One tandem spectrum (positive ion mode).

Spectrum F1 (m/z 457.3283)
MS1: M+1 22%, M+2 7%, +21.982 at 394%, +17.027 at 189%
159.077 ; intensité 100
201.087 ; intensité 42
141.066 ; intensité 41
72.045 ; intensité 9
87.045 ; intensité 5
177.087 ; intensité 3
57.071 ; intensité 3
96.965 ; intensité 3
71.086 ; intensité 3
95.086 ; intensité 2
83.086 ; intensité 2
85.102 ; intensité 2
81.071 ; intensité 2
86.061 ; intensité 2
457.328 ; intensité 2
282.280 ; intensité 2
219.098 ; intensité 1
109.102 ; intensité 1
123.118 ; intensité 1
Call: Best formula C24H44N2O6 as [M+H]+; not identified further. It comes off at 286 s. Energy setting: 27.5.
Peak formulas, by exact mass: 72.045 C3H6NO+; 87.045 C4H7O2+; 141.066 C6H9N2O2+; 159.077 C6H11N2O3+; 201.087 C8H13N2O4+; 457.328 C24H45N2O6+ precursor

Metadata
Organism: Homo sapiens
Mass spectrometer: Thermo Q Exactive Orbitrap
Study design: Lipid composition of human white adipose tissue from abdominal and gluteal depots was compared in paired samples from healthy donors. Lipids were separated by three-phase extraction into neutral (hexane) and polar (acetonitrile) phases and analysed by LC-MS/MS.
This injection: extract: acetonitrile phase (polar lipids); clinical group: healthy; material: adipose tissue; chromatography: Reversed phase; Thermo Accucore C18 (150 x 2.1mm,2.6um); sample source: Abdominal WAT
Project: Lipidomic analysis of human abdominal and gluteal white adipose tissue depots
